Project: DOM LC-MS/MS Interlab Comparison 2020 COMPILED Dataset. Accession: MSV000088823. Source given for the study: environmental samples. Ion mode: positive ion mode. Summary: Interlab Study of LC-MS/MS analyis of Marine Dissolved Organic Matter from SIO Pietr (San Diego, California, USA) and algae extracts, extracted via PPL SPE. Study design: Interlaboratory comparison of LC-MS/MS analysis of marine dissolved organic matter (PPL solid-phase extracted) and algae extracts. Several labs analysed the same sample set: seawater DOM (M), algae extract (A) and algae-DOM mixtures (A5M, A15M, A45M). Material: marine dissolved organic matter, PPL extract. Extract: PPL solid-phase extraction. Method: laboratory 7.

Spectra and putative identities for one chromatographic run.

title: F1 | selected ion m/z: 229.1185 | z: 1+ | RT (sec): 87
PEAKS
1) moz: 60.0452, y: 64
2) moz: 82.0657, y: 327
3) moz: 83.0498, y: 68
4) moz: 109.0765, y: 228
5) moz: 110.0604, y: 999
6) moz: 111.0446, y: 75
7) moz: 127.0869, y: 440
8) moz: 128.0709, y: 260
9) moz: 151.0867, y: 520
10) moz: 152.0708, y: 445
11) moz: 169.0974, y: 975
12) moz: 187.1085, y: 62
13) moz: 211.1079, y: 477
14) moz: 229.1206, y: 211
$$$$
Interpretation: Ion formula C10H17N2O4+; adduct and structure open.
Fragment ions: 229.1206 C10H17N2O4+ precursor; 211.1079 C10H15N2O3+; 187.1085 C8H15N2O3+; 169.0974 C8H13N2O2+; 152.0708 C8H10NO2+; 151.0867 C8H11N2O+; 128.0709 C6H10NO2+; 127.0869 C6H11N2O+; 111.0446 C6H7O2+; 110.0604 C6H8NO+; 109.0765 C6H9N2+; 83.0498 C5H7O+; 82.0657 C5H8N+; 60.0452 C2H6NO+

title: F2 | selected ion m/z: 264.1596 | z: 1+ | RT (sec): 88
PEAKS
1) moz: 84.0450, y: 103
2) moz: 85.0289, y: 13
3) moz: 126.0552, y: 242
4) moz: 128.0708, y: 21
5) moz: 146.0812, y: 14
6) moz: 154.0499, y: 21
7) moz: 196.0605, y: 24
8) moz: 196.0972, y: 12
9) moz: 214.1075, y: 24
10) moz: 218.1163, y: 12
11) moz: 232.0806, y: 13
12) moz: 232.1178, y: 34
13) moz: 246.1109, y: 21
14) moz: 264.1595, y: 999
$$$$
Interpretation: Ion formula C15H22NO3+; adduct and structure open.
Fragment ions: 264.1595 C15H22NO3+ precursor; 196.0972 C10H14NO3+; 154.0499 C7H8NO3+; 146.0812 C6H12NO3+; 128.0708 C6H10NO2+; 126.0552 C6H8NO2+; 85.0289 C4H5O2+; 84.0450 C4H6NO+

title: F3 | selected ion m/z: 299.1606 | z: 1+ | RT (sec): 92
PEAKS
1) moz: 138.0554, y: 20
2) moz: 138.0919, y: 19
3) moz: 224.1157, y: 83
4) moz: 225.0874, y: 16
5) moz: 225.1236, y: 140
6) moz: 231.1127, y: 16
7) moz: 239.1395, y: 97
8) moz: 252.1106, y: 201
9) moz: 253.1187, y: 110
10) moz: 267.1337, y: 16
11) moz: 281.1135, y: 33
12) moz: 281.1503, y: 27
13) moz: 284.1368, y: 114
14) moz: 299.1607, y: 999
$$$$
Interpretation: Likely formula C14H22N2O5 ([M+H]+, ion C14H23N2O5+). Likely class: Carboxylic acids and derivatives.
Fragment ions: 299.1607 C14H23N2O5+ precursor; 284.1368 C13H20N2O5+•; 281.1503 C14H21N2O4+; 253.1187 C12H17N2O4+; 252.1106 C12H16N2O4+•; 239.1395 C12H19N2O3+; 231.1127 C13H15N2O2+; 225.1236 C11H17N2O3+; 225.0874 C10H13N2O4+; 224.1157 C11H16N2O3+•; 138.0919 C8H12NO+; 138.0554 C7H8NO2+

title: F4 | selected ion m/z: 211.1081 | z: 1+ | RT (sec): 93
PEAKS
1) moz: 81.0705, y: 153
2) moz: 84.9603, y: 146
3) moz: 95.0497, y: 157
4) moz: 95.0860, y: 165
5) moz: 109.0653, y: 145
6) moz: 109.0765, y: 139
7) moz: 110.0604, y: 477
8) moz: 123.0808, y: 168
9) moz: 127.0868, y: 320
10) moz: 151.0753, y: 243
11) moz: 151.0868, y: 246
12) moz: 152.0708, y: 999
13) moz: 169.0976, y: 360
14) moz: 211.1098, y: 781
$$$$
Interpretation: Ion formula C10H15N2O3+; adduct and structure open.
Fragment ions: 211.1098 C10H15N2O3+ precursor; 169.0976 C8H13N2O2+; 152.0708 C8H10NO2+; 151.0868 C8H11N2O+; 151.0753 C9H11O2+; 127.0868 C6H11N2O+; 123.0808 C8H11O+; 110.0604 C6H8NO+; 109.0765 C6H9N2+; 109.0653 C7H9O+; 95.0860 C7H11+; 95.0497 C6H7O+; 81.0705 C6H9+

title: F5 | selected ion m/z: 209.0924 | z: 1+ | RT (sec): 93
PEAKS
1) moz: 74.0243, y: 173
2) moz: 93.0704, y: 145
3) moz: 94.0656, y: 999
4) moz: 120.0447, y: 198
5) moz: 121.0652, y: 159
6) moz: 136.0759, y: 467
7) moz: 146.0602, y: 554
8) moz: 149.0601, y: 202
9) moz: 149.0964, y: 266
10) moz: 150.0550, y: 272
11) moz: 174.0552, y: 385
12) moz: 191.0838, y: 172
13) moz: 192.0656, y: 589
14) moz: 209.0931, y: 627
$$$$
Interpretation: Tentative: Kynurenine (C10H12N2O3, [M+H]+), Nc1ccccc1C(=O)CC(N)C(=O)O, or a close isomer. Compound class: Organic oxygen compounds / Organooxygen compounds.
Fragment ions: 209.0931 C10H13N2O3+ precursor; 192.0656 C10H10NO3+; 174.0552 C10H8NO2+; 150.0550 C8H8NO2+; 146.0602 C9H8NO+; 136.0759 C8H10NO+; 120.0447 C7H6NO+; 94.0656 C6H8N+; 74.0243 C2H4NO2+

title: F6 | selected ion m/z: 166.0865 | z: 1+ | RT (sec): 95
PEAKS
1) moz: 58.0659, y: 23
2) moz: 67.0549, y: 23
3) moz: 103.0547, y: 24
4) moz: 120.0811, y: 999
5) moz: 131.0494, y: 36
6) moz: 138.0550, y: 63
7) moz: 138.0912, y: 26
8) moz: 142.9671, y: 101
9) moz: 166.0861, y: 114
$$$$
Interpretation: Ion formula C9H12NO2+; adduct and structure open.
Fragment ions: 166.0861 C9H12NO2+ precursor; 138.0550 C7H8NO2+; 120.0811 C8H10N+

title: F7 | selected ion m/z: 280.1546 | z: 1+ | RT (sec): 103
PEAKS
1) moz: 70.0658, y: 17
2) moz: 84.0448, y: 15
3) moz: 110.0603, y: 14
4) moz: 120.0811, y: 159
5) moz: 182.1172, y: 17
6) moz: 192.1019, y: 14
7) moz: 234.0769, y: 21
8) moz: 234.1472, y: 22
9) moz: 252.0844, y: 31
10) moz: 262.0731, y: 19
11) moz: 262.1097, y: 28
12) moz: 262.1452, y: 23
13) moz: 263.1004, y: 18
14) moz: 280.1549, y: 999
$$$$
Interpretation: Ion formula C15H22NO4+; adduct and structure open.
Fragment ions: 280.1549 C15H22NO4+ precursor; 262.1452 C15H20NO3+; 192.1019 C11H14NO2+; 182.1172 C10H16NO2+; 120.0811 C8H10N+; 110.0603 C6H8NO+; 84.0448 C4H6NO+; 70.0658 C4H8N+

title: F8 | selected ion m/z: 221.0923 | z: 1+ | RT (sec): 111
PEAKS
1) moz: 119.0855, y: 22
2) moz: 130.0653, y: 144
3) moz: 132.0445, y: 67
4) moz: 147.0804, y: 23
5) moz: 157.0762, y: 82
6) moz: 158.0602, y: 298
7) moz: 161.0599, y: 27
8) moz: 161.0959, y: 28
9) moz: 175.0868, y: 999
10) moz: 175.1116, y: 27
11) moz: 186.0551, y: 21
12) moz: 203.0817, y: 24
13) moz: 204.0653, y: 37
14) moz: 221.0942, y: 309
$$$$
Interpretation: Likely formula C11H12N2O3 ([M+H]+, ion C11H13N2O3+). Likely class: Indoles and derivatives.
Fragment ions: 221.0942 C11H13N2O3+ precursor; 175.0868 C10H11N2O+; 158.0602 C10H8NO+; 157.0762 C10H9N2+; 132.0445 C8H6NO+; 130.0653 C9H8N+
Candidates for C11H12N2O3 [M+H]+, with the chance of each: Oxindolylalanine, NC(CC1C(=O)Nc2ccccc21)C(=O)O (0.51); O=C(O)C1CC2c3ccccc3NOC2N1 (0.04); 2-(3-amino-2-oxo-3,4-dihydro-1H-quinolin-4-yl)acetic acid, NC1C(=O)Nc2ccccc2C1CC(=O)O (0.04); O=C(O)C1CC2(O)c3ccccc3NC2N1 (0.03); not listed (0.38)

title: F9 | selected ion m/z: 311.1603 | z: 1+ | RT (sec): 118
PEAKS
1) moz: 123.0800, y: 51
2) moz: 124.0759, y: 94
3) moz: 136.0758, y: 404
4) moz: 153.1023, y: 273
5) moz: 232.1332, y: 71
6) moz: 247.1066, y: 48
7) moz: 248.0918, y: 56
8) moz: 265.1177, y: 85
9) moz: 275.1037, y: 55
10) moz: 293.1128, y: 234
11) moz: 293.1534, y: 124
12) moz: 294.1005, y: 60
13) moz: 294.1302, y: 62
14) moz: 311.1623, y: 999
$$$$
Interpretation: Ion formula C15H23N2O5+; adduct and structure open. This ion alone may not settle the call.
Fragment ions: 311.1623 C15H23N2O5+ precursor; 248.0918 C13H14NO4+; 232.1332 C14H18NO2+; 153.1023 C8H13N2O+; 136.0758 C8H10NO+; 124.0759 C7H10NO+; 123.0800 C8H11O+

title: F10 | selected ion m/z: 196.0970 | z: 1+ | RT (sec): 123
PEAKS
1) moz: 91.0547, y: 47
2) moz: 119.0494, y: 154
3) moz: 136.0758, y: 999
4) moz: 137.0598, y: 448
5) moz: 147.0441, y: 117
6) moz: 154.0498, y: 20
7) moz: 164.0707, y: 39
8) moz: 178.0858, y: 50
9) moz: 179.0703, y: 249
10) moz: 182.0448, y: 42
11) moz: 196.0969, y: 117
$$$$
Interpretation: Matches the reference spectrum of Tyrosine methyl ester. Formula C10H13NO3, ion [M+H]+, structure COC(=O)C(N)Cc1ccc(O)cc1. Compound class: Carboxylic acids and derivatives.
Fragment ions: 196.0969 C10H14NO3+ precursor; 179.0703 C10H11O3+; 147.0441 C9H7O2+; 137.0598 C8H9O2+; 136.0758 C8H10NO+ tyrosine immonium; 119.0494 C8H7O+; 91.0547 C7H7+ benzyl/tropylium

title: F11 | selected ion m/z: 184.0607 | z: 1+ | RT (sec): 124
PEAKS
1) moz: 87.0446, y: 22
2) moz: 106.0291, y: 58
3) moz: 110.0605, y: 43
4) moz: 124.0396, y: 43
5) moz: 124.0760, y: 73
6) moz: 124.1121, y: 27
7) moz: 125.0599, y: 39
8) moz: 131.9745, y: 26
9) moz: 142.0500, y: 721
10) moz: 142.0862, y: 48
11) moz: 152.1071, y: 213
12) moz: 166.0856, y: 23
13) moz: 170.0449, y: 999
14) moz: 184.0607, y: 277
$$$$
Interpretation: Likely formula C8H9NO4 ([M+H]+, ion C8H10NO4+). Likely class: Pyridines and derivatives.
Fragment ions: 184.0607 C8H10NO4+ precursor; 170.0449 C7H8NO4+; 142.0500 C6H8NO3+; 124.0396 C6H6NO2+; 110.0605 C6H8NO+; 106.0291 C6H4NO+
Candidates for C8H9NO4 [M+H]+, with the chance of each: methyl 5-(dihydroxymethyl)pyridine-2-carboxylate, COC(=O)c1ccc(C(O)O)cn1 (0.13); not listed (0.87)

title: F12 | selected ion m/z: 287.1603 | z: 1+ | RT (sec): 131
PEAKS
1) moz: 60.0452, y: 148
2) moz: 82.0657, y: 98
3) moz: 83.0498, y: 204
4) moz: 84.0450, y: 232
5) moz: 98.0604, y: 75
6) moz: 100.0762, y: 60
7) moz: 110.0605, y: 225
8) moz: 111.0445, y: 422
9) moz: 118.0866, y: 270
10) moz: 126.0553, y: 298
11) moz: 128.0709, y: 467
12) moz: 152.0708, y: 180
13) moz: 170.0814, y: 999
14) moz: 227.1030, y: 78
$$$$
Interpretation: Ion formula C13H23N2O5+; adduct and structure open.
Fragment ions: 227.1030 C10H15N2O4+; 170.0814 C8H12NO3+; 152.0708 C8H10NO2+; 128.0709 C6H10NO2+; 126.0553 C6H8NO2+; 118.0866 C5H12NO2+; 111.0445 C6H7O2+; 110.0605 C6H8NO+; 100.0762 C5H10NO+; 98.0604 C5H8NO+; 84.0450 C4H6NO+; 83.0498 C5H7O+; 82.0657 C5H8N+; 60.0452 C2H6NO+

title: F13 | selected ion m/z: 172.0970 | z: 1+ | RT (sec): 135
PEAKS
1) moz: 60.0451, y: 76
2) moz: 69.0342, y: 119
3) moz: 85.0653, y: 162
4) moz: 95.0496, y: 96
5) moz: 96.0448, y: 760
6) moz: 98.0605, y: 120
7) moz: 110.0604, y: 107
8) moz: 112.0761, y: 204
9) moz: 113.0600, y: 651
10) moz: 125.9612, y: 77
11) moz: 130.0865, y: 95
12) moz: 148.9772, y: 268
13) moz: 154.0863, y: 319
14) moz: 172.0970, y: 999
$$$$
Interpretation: Ion formula C8H14NO3+; adduct and structure open.
Fragment ions: 172.0970 C8H14NO3+ precursor; 154.0863 C8H12NO2+; 130.0865 C6H12NO2+; 113.0600 C6H9O2+; 112.0761 C6H10NO+; 110.0604 C6H8NO+; 98.0605 C5H8NO+; 96.0448 C5H6NO+; 95.0496 C6H7O+; 85.0653 C5H9O+; 69.0342 C4H5O+; 60.0451 C2H6NO+

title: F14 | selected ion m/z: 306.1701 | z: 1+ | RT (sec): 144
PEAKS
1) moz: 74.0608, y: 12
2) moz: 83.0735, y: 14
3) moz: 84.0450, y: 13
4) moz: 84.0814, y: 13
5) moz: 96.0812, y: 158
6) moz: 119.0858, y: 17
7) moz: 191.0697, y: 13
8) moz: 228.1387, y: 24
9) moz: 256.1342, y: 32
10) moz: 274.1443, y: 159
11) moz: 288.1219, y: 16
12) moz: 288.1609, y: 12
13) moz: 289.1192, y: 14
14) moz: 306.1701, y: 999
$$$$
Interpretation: Likely formula C17H23NO4 ([M+H]+, ion C17H24NO4+).
Fragment ions: 306.1701 C17H24NO4+ precursor; 288.1609 C17H22NO3+; 274.1443 C16H20NO3+; 256.1342 C16H18NO2+; 228.1387 C15H18NO+; 119.0858 C9H11+; 96.0812 C6H10N+; 84.0814 C5H10N+; 84.0450 C4H6NO+; 74.0608 C3H8NO+
Candidates for C17H23NO4 [M+H]+, with the chance of each: COC1CC=C2CCN3CCCC4(O)COC(=O)C=C4C23C1 (0.18); not listed (0.82)

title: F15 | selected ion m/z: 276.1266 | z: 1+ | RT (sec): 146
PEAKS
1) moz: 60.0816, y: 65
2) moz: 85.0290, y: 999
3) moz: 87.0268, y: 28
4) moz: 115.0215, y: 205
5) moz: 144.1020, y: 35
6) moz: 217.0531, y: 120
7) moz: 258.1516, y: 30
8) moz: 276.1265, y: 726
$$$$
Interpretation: Best ion formula, uncertain: C12H22NO4S+.
Fragment ions: 276.1265 C12H22NO4S+ precursor; 217.0531 C9H13O4S+; 115.0215 C5H7OS+; 85.0290 C4H5O2+; 60.0816 C3H10N+

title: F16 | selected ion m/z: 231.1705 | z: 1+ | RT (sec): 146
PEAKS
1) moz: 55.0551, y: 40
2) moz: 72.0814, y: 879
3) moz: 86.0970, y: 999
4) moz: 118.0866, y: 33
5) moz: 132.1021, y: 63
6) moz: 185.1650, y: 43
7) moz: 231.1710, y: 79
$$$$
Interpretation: Formula C11H22N2O3, ion [M+H]+. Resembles ValylIsoleucine (C(NC(=O)C(N)C(C)C)(C(=O)O)C(C)CC) but not peak for peak; possibly an isomer. The isomer Leucylvaline (CC(C)CC(N)C(=O)NC(C(=O)O)C(C)C) fits about as well.
Fragment ions: 231.1710 C11H23N2O3+ precursor; 185.1650 C10H21N2O+; 132.1021 C6H14NO2+; 86.0970 C5H12N+; 72.0814 C4H10N+; 55.0551 C4H7+

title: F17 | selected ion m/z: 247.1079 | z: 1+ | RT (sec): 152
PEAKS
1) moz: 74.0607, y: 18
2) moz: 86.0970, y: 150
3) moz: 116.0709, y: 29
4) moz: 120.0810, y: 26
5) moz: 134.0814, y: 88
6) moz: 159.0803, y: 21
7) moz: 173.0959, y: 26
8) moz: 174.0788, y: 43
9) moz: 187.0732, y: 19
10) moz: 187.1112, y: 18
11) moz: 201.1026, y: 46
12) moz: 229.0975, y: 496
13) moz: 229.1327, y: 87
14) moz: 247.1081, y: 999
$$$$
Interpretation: Ion formula C13H15N2O3+; adduct and structure open.
Fragment ions: 247.1081 C13H15N2O3+ precursor; 229.0975 C13H13N2O2+; 201.1026 C12H13N2O+; 173.0959 C12H13O+; 159.0803 C11H11O+; 120.0810 C8H10N+; 116.0709 C5H10NO2+

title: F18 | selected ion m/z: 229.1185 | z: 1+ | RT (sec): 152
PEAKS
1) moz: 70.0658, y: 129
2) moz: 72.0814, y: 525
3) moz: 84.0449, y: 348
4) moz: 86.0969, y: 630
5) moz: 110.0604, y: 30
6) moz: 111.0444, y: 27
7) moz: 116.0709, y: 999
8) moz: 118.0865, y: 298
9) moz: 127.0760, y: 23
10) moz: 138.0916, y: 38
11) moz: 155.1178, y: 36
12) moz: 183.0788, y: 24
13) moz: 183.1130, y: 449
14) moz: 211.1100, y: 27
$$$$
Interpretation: Likely formula C10H16N2O4 ([M+H]+, ion C10H17N2O4+). Likely class: Carboxylic acids and derivatives.
Fragment ions: 183.1130 C9H15N2O2+; 118.0865 C5H12NO2+; 116.0709 C5H10NO2+; 86.0969 C5H12N+; 84.0449 C4H6NO+; 72.0814 C4H10N+; 70.0658 C4H8N+
Candidates for C10H16N2O4 [M+H]+, with the chance of each: Pyroglutamylvaline, CC(C)C(NC(=O)C1CCC(=O)N1)C(=O)O (0.24); Hydroxyprolyl-Proline, O=C(O)C1CCCN1C(=O)C1CC(O)CN1 (0.03); CC(C)C(N)C(=O)N1C(=O)CCC1C(=O)O (0.03); not listed (0.70)

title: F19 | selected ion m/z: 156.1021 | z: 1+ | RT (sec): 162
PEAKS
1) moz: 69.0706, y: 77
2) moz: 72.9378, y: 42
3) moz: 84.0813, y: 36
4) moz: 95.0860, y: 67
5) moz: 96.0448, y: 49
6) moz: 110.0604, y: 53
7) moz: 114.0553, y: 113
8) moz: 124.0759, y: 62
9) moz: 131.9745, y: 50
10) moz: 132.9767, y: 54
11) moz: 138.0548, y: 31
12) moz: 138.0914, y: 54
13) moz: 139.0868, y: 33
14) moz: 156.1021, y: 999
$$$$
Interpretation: Ion formula C8H14NO2+; adduct and structure open.
Fragment ions: 156.1021 C8H14NO2+ precursor; 138.0914 C8H12NO+; 124.0759 C7H10NO+; 114.0553 C5H8NO2+; 110.0604 C6H8NO+; 96.0448 C5H6NO+; 95.0860 C7H11+; 84.0813 C5H10N+; 69.0706 C5H9+

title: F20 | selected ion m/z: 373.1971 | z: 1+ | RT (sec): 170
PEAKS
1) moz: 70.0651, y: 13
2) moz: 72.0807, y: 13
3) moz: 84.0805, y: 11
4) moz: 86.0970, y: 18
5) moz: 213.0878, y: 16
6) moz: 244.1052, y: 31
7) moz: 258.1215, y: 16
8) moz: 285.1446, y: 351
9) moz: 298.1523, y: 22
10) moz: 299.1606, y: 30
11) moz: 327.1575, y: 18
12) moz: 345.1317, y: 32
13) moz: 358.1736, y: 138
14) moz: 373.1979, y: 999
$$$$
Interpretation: Likely formula C17H28N2O7 ([M+H]+, ion C17H29N2O7+). Likely class: Carboxylic acids and derivatives.
Fragment ions: 373.1979 C17H29N2O7+ precursor; 299.1606 C14H23N2O5+; 285.1446 C13H21N2O5+; 213.0878 C9H13N2O4+; 86.0970 C5H12N+

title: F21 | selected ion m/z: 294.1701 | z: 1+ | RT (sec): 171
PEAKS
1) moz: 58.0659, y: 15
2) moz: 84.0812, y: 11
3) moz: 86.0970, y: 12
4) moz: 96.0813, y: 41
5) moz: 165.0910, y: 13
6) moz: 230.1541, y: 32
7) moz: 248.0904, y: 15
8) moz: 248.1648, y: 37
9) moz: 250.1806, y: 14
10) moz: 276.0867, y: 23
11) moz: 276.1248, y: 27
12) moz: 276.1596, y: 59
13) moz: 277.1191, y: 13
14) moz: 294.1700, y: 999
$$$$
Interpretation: Ion formula C16H24NO4+; adduct and structure open.
Fragment ions: 294.1700 C16H24NO4+ precursor; 276.1596 C16H22NO3+; 250.1806 C15H24NO2+; 248.1648 C15H22NO2+; 230.1541 C15H20NO+; 165.0910 C10H13O2+; 96.0813 C6H10N+; 86.0970 C5H12N+; 84.0812 C5H10N+; 58.0659 C3H8N+

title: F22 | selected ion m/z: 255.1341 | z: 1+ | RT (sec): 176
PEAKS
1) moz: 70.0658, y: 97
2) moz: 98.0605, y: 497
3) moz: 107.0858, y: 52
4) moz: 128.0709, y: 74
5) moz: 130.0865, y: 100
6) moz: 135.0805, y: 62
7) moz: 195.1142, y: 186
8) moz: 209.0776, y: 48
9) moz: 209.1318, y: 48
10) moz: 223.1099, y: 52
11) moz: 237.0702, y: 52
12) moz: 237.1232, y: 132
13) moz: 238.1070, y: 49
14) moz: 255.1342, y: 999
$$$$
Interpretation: Ion formula C12H19N2O4+; adduct and structure open.
Fragment ions: 255.1342 C12H19N2O4+ precursor; 195.1142 C10H15N2O2+; 135.0805 C9H11O+; 130.0865 C6H12NO2+; 128.0709 C6H10NO2+; 107.0858 C8H11+; 98.0605 C5H8NO+; 70.0658 C4H8N+

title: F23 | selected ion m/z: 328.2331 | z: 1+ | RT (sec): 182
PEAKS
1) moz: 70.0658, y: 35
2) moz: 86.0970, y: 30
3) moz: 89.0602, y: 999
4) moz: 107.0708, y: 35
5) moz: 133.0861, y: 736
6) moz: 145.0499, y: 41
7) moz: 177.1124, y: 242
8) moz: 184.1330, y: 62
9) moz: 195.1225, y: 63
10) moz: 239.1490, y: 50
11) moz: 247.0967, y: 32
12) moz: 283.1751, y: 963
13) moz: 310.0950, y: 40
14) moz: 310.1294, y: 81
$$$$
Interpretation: Likely formula C14H30O7 ([M+NH4]+, ion C14H34NO7+). Likely class: Organooxygen compounds.
Fragment ions: 239.1490 C10H23O6+; 195.1225 C8H19O5+; 177.1124 C8H17O4+; 145.0499 C6H9O4+; 133.0861 C6H13O3+; 89.0602 C4H9O2+

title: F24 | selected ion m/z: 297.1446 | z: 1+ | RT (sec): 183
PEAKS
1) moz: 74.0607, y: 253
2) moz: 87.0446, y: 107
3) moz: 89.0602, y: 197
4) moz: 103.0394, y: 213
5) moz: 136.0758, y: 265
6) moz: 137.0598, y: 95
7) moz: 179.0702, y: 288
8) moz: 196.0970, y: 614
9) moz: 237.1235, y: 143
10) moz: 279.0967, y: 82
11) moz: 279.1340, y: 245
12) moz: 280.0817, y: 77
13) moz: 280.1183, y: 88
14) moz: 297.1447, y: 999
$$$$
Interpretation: Likely formula C14H20N2O5 ([M+H]+, ion C14H21N2O5+).
Fragment ions: 297.1447 C14H21N2O5+ precursor; 280.1183 C14H18NO5+; 279.1340 C14H19N2O4+; 237.1235 C12H17N2O3+; 196.0970 C10H14NO3+; 179.0702 C10H11O3+; 137.0598 C8H9O2+; 136.0758 C8H10NO+; 103.0394 C4H7O3+; 89.0602 C4H9O2+; 87.0446 C4H7O2+; 74.0607 C3H8NO+
Candidates for C14H20N2O5 [M+H]+, with the chance of each: COC(=O)C(Cc1ccc(O)cc1)NC(=O)C(N)C(C)O (in silico) (0.21); not listed (0.79)

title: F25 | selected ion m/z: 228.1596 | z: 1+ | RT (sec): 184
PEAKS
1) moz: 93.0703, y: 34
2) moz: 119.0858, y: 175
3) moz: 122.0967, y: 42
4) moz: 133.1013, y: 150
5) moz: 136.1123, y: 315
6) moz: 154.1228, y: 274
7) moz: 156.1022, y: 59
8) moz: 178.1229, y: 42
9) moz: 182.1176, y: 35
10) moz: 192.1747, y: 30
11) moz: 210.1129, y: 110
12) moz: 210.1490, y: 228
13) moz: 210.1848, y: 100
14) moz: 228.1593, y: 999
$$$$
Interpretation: Likely formula C12H21NO3 ([M+H]+, ion C12H22NO3+).
Fragment ions: 228.1593 C12H22NO3+ precursor; 210.1490 C12H20NO2+; 182.1176 C10H16NO2+; 178.1229 C11H16NO+; 156.1022 C8H14NO2+; 154.1228 C9H16NO+; 136.1123 C9H14N+; 133.1013 C10H13+; 122.0967 C8H12N+; 119.0858 C9H11+; 93.0703 C7H9+

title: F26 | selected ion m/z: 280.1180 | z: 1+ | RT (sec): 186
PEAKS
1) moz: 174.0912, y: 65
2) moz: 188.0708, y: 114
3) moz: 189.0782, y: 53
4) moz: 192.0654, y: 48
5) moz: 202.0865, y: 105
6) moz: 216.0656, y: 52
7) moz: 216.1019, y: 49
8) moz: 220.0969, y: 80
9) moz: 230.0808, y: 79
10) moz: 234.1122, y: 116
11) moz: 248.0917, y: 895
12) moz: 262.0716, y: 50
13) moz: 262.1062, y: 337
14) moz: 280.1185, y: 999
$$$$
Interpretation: Ion formula C14H18NO5+; adduct and structure open.
Fragment ions: 280.1185 C14H18NO5+ precursor; 248.0917 C13H14NO4+; 220.0969 C12H14NO3+; 216.1019 C13H14NO2+; 216.0656 C12H10NO3+; 202.0865 C12H12NO2+; 192.0654 C10H10NO3+; 188.0708 C11H10NO2+; 174.0912 C11H12NO+

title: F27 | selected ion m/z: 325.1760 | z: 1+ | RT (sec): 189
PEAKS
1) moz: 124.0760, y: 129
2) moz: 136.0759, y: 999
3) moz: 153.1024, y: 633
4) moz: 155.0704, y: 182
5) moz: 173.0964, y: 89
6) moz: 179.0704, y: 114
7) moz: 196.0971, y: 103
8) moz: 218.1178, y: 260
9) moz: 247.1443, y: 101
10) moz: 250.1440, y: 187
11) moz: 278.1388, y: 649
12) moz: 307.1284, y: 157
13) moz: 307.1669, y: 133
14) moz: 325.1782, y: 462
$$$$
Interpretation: Ion formula C16H25N2O5+; adduct and structure open.
Fragment ions: 325.1782 C16H25N2O5+ precursor; 307.1669 C16H23N2O4+; 278.1388 C15H20NO4+; 250.1440 C14H20NO3+; 247.1443 C14H19N2O2+; 218.1178 C13H16NO2+; 196.0971 C10H14NO3+; 179.0704 C10H11O3+; 173.0964 C12H13O+; 155.0704 C8H11O3+; 153.1024 C8H13N2O+; 136.0759 C8H10NO+; 124.0760 C7H10NO+

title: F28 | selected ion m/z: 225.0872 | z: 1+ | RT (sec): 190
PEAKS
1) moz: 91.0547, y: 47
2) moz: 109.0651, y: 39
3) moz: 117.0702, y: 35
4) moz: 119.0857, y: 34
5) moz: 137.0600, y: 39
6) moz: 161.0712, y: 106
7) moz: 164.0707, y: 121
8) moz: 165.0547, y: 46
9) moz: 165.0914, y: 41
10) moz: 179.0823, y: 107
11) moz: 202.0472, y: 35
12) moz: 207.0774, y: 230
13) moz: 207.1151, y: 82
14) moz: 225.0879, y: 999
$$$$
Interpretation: Likely formula C10H12N2O4 ([M+H]+, ion C10H13N2O4+).
Fragment ions: 225.0879 C10H13N2O4+ precursor; 207.0774 C10H11N2O3+; 179.0823 C9H11N2O2+; 165.0547 C9H9O3+; 164.0707 C9H10NO2+; 161.0712 C9H9N2O+; 137.0600 C8H9O2+; 119.0857 C9H11+; 117.0702 C9H9+; 109.0651 C7H9O+; 91.0547 C7H7+

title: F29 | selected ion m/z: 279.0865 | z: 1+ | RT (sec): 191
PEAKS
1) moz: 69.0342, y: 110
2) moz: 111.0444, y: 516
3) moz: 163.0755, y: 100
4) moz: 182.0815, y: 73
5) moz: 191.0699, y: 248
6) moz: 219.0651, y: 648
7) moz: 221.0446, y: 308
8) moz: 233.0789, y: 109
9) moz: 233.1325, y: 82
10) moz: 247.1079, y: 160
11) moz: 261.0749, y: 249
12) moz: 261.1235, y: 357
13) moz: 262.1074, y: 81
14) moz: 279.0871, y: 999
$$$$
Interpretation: Ion formula C14H15O6+; adduct and structure open.
Fragment ions: 279.0871 C14H15O6+ precursor; 221.0446 C11H9O5+; 219.0651 C12H11O4+; 163.0755 C10H11O2+; 111.0444 C6H7O2+; 69.0342 C4H5O+

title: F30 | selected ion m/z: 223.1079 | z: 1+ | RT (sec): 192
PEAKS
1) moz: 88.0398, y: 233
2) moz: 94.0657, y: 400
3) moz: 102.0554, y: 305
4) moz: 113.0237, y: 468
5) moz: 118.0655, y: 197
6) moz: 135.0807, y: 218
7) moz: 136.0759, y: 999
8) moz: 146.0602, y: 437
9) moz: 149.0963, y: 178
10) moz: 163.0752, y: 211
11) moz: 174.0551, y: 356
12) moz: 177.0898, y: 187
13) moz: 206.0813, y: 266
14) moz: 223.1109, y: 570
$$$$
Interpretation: Likely formula C11H14N2O3 ([M+H]+, ion C11H15N2O3+).
Fragment ions: 223.1109 C11H15N2O3+ precursor; 206.0813 C11H12NO3+; 174.0551 C10H8NO2+; 163.0752 C10H11O2+; 149.0963 C10H13O+; 146.0602 C9H8NO+; 136.0759 C8H10NO+; 135.0807 C9H11O+; 118.0655 C8H8N+; 113.0237 C5H5O3+; 102.0554 C4H8NO2+; 94.0657 C6H8N+; 88.0398 C3H6NO2+
Candidates for C11H14N2O3 [M+H]+, with the chance of each: methyl 2-amino-4-(2-aminophenyl)-4-oxobutanoate, COC(=O)C(N)CC(=O)c1ccccc1N (in silico) (0.14); methyl kynurenine, CC(N)(CC(=O)c1ccccc1N)C(=O)O (0.04); not listed (0.82)

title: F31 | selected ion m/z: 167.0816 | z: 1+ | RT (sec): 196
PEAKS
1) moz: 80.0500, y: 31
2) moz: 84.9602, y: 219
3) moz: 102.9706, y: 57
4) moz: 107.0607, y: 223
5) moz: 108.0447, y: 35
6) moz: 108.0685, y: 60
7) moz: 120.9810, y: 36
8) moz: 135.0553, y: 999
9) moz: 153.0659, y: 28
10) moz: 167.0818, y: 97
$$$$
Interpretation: Likely formula C8H10N2O2 ([M+H]+, ion C8H11N2O2+).
Fragment ions: 167.0818 C8H11N2O2+ precursor; 135.0553 C7H7N2O+; 107.0607 C6H7N2+

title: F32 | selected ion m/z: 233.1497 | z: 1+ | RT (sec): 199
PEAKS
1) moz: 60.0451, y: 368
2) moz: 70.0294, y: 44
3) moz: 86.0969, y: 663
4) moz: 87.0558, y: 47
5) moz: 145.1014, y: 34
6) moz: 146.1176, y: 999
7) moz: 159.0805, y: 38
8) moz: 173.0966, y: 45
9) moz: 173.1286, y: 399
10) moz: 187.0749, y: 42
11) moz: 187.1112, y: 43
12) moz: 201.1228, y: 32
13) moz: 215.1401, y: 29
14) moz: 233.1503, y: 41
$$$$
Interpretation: Likely formula C10H20N2O4 ([M+H]+, ion C10H21N2O4+). Likely class: Carboxylic acids and derivatives.
Fragment ions: 233.1503 C10H21N2O4+ precursor; 173.1286 C8H17N2O2+; 146.1176 C7H16NO2+; 87.0558 C3H7N2O+; 86.0969 C5H12N+; 70.0294 C3H4NO+; 60.0451 C2H6NO+
Candidates for C10H20N2O4 [M+H]+, with the chance of each: CCC(C)C(NC(=O)C(N)CO)C(=O)OC (in silico) (0.12); not listed (0.88)

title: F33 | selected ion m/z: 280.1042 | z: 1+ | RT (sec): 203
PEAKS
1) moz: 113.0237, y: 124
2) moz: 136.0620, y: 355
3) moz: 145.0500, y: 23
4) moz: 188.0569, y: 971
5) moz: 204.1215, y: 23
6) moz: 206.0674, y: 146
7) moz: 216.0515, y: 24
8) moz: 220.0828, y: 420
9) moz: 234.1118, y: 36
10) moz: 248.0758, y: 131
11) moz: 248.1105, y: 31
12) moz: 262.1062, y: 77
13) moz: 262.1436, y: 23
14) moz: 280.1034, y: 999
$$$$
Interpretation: Likely formula C11H13N5O4 ([M+H]+, ion C11H14N5O4+). Likely class: Carboxylic acids and derivatives.
Fragment ions: 280.1034 C11H14N5O4+ precursor; 220.0828 C9H10N5O2+; 206.0674 C8H8N5O2+; 188.0569 C8H6N5O+; 136.0620 C5H6N5+; 113.0237 C5H5O3+
Candidates for C11H13N5O4 [M+H]+, with the chance of each: COC(=O)CC(Nc1ncnc2nc[nH]c12)C(=O)OC (in silico) (0.17); not listed (0.83)
